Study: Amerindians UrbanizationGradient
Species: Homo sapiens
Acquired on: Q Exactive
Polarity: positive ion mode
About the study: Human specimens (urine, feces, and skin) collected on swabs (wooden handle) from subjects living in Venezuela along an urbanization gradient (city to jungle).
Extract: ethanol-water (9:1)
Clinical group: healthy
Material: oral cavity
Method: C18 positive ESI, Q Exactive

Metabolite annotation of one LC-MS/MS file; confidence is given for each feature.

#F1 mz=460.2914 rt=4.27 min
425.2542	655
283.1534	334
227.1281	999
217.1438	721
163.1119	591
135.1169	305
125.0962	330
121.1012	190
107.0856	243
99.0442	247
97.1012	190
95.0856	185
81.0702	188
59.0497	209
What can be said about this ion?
Main product ions: 425.2542 C23H37O7+, 227.1281 C12H19O4+, 217.1438 C11H21O4+. Likely formula C23H38O8 ([M+NH4]+, ion C23H42NO8+). Confidence 0.99.

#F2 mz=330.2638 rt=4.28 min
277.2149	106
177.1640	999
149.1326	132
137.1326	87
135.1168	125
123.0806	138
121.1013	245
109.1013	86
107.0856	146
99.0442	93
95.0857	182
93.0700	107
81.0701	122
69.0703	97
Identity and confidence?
Likely formula C18H32O4 ([M+NH4]+, ion C18H36NO4+). Confidence 0.95.

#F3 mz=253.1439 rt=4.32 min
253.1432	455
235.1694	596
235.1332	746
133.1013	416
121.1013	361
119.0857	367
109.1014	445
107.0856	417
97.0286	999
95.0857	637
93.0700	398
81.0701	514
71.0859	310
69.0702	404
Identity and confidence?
Main product ions: 235.1332 C14H19O3+, 97.0286 C5H5O2+, 95.0857 C7H11+, 81.0701 C6H9+. Ion formula C14H21O4+; adduct and structure open. Confidence 0.99.

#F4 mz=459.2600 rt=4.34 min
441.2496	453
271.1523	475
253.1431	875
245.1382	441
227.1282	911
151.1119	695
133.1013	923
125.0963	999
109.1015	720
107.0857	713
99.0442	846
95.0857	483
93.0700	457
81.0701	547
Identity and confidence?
Ion formula C23H39O9+; adduct and structure open. Confidence 0.96.

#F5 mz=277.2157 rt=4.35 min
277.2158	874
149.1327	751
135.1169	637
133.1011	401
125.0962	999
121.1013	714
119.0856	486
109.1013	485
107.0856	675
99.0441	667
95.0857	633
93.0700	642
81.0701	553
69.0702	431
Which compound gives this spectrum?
Fragment formulas: 149.1327 C11H17+, 135.1169 C10H15+, 125.0962 C8H13O+, 107.0856 C8H11+, 99.0441 C5H7O2+, 93.0700 C7H9+. Ion formula C18H29O2+; adduct and structure open. Likely class: Prenol lipids. Confidence 1.00.

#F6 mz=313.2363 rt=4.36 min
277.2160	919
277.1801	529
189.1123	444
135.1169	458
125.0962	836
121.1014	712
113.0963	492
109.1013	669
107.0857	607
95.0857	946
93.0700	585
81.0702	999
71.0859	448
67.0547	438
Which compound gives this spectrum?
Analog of FA 18:3;O; mass difference +18.0106, +H2O. 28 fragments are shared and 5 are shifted. Ion formula C18H33O4+. The formula is firmer than the structure.

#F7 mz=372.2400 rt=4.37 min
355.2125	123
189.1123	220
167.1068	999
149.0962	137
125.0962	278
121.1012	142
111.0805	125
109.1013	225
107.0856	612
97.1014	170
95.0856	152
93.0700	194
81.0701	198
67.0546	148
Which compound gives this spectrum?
Likely formula C19H30O6 ([M+NH4]+, ion C19H34NO6+). Confidence 0.91.

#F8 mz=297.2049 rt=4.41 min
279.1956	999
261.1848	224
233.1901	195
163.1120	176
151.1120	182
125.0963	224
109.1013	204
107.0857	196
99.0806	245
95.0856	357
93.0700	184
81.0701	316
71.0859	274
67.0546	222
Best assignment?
Level 3: related to FA 18:3;O, with +O -CH2 (+1.9793 Da). (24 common, 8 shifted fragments) So [M+H]+ of C17H28O4. The scaffold is a hypothesis.

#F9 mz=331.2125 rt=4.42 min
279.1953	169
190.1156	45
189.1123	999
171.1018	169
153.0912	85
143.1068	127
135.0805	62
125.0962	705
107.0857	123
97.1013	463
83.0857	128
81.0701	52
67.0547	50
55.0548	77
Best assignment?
Fragments: 189.1123 C9H17O4+, 125.0962 C8H13O+. Likely formula C17H30O6 ([M+H]+, ion C17H31O6+). Confidence 0.98.
Candidates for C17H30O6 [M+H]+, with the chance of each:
  O=C(O)CCCCCCCOC(=O)CCCCCCCC(=O)O (in silico) (10%)
  not listed (90%)

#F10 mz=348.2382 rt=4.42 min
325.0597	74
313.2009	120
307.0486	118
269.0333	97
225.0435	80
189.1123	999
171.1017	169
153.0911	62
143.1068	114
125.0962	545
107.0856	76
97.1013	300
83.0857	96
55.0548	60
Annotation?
Likely formula C17H30O6 ([M+NH4]+, ion C17H34NO6+). Likely class: Fatty Acyls. Confidence 0.99.

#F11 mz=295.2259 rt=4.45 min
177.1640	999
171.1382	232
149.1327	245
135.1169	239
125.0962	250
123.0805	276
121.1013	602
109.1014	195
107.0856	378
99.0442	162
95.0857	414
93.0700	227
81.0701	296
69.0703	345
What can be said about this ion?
Ion formula C18H31O3+; adduct and structure open. Confidence 1.00.

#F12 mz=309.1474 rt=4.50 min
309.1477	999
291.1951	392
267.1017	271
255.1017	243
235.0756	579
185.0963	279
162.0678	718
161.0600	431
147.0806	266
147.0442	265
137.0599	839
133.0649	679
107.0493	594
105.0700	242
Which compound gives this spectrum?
Fragments: 235.0756 C16H11O2+, 137.0599 C8H9O2+, 133.0649 C9H9O+, 107.0493 C7H7O+. Ion formula C20H21O3+; adduct and structure open. Confidence 0.98.

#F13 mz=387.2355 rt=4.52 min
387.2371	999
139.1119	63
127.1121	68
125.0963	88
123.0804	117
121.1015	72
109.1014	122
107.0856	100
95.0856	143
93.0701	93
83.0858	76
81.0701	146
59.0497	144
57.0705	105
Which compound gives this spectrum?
Fragment formulas: 95.0856 C7H11+, 81.0701 C6H9+, 59.0497 C3H7O+. C20H35O7+ fits the precursor and fragments; [M+H]+ of C20H34O7. Structure not assigned.

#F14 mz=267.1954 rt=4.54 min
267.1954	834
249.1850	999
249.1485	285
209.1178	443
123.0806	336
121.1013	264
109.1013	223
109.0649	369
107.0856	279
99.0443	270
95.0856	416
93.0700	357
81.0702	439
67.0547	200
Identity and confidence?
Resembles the [M+H-H2O]+ spectrum of FA 18:3;O2 (m/z 293.2111); the precursor differs by -C2H2. 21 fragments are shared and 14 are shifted. That gives C16H27O3+. Treat the relationship as a lead only.

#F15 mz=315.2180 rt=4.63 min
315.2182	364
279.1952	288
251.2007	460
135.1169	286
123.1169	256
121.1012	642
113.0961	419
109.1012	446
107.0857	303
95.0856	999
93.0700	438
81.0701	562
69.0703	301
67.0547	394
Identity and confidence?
Fragments: 95.0856 C7H11+, 81.0701 C6H9+. Ion formula C17H31O5+; adduct and structure open. Confidence 1.00.

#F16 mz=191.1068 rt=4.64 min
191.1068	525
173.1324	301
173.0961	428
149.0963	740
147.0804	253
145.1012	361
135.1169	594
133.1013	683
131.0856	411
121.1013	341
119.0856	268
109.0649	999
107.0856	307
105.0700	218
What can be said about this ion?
Ion formula C12H15O2+; adduct and structure open. Confidence 1.00.

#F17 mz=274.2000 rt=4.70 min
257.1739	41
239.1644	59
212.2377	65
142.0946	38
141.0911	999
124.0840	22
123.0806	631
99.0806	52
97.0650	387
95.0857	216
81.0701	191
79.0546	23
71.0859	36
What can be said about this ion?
Fragments: 141.0911 C8H13O2+, 123.0806 C8H11O+, 97.0650 C6H9O+, 95.0857 C7H11+. Likely formula C14H24O4 ([M+NH4]+, ion C14H28NO4+). Confidence 0.99.

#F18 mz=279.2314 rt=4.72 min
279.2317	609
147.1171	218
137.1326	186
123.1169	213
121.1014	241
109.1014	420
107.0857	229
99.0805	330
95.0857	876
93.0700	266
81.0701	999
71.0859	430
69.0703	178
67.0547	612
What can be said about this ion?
Ion formula C18H31O2+; adduct and structure open. Likely class: Fatty Acyls. Confidence 1.00.

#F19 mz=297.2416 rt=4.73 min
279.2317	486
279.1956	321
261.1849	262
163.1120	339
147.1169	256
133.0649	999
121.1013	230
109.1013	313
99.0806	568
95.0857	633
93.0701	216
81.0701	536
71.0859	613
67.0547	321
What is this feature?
Ion formula C18H33O3+; adduct and structure open. Confidence 1.00.

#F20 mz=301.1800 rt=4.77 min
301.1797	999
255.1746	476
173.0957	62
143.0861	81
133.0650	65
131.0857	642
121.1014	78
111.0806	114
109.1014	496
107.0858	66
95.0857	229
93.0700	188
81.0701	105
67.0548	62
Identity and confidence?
Ion formula C19H25O3+; adduct and structure open. Confidence 1.00.

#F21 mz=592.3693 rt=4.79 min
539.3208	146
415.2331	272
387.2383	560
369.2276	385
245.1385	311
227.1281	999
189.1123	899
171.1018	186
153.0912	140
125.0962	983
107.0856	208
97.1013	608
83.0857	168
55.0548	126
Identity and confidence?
Likely formula C29H50O11 ([M+NH4]+, ion C29H54NO11+). Confidence 1.00.

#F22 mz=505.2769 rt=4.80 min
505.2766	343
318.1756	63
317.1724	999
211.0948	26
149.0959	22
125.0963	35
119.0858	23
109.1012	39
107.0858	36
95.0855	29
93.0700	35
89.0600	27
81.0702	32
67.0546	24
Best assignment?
Likely formula C26H42O8 ([M+Na]+, ion C26H42NaO8+). Confidence 0.95.

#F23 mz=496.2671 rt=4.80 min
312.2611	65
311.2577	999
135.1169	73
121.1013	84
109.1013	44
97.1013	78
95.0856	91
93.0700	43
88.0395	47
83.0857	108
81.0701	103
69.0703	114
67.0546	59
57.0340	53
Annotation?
Ion formula C22H43NO9P+; adduct and structure open. Likely class: Glycerophospholipids. Confidence 1.00.

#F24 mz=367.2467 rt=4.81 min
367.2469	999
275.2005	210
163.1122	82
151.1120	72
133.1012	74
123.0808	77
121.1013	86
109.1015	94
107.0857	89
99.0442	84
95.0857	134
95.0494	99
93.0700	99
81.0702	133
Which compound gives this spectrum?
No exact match. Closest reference: FA 18:2;O3 ([M+H-H2O]+ 311.2217), shifted by +56.0262 (+C3H4O). 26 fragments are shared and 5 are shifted. Ion formula C21H35O5+. The scaffold is a hypothesis.

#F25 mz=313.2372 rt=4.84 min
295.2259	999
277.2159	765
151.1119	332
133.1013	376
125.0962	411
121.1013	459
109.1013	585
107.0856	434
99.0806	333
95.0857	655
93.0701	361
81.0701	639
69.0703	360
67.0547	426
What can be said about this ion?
Level 3: related to FA 18:3;O, with +H2O (+18.0106 Da). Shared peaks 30, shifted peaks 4. Ion formula C18H33O4+. The formula is firmer than the structure.

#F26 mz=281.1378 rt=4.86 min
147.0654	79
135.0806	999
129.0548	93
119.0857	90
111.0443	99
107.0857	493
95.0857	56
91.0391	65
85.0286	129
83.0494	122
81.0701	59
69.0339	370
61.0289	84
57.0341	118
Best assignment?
Ion formula C15H21O5+; adduct and structure open. Confidence 1.00.
Candidates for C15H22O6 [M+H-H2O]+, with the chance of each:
  Cc1ccc(C2OC(CO)C(O)C(C(O)CO)O2)cc1C (27%)
  Cc1ccc(C2OCC(O)C(C(O)C(O)CO)O2)cc1C (9%)
  Cc1ccc(C2OCC(O)C(C(O)C(O)CO)O2)c(C)c1 (7%)
  not listed (57%)

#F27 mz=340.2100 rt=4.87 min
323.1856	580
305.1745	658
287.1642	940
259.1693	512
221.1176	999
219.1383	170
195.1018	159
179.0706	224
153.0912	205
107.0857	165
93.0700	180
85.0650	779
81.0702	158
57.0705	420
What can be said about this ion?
Likely formula C18H26O5 ([M+NH4]+, ion C18H30NO5+). Confidence 0.98.

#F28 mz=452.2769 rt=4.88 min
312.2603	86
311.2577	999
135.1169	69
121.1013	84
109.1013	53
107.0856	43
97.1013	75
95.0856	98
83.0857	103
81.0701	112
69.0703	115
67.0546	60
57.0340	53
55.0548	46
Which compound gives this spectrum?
Fragment formulas: 311.2577 C19H35O3+, 69.0703 C5H9+. Level 3: LPE 16:1 | C21H42NO7P | [M+H]+. Double-bond position and branching are not determined.

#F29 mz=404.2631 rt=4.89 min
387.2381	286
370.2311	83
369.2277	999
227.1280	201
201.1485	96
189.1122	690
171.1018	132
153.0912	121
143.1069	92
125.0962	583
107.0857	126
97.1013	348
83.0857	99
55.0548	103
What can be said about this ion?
Peaks explained: 369.2277 C20H33O6+, 189.1122 C9H17O4+, 125.0962 C8H13O+, 97.1013 C7H13+. Likely formula C20H34O7 ([M+NH4]+, ion C20H38NO7+). Confidence 0.96.

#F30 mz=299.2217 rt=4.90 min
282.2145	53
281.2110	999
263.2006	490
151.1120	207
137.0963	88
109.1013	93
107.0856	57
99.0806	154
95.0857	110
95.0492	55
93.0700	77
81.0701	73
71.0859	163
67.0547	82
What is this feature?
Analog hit: FA 18:2;O | [M+H]+ | delta +1.9793 | +O -CH2. 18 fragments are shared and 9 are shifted. Ion C17H31O4+, neutral C17H30O4. The scaffold is a hypothesis.

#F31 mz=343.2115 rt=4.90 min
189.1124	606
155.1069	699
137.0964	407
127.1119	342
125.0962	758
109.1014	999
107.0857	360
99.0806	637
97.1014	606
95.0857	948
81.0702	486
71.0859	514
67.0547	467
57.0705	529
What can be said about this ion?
Main product ions: 155.1069 C9H15O2+, 125.0962 C8H13O+, 109.1014 C8H13+, 95.0857 C7H11+. Ion formula C18H31O6+; adduct and structure open. Confidence 0.96.

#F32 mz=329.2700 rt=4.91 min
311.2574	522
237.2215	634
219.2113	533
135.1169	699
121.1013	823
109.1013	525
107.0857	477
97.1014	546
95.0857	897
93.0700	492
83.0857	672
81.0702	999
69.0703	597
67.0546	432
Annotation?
Fragments: 237.2215 C16H29O+, 135.1169 C10H15+, 95.0857 C7H11+, 83.0857 C6H11+, 81.0702 C6H9+, 69.0703 C5H9+. Lipid MG 16:1 (C19H36O4, [M+H]+); chains and positions are not fixed. Confidence 0.97.

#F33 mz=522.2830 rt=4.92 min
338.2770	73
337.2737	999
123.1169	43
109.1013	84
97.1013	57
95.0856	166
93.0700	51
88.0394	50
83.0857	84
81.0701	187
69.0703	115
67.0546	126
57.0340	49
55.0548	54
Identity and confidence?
Ion formula C24H45NO9P+; adduct and structure open. Confidence 0.99.
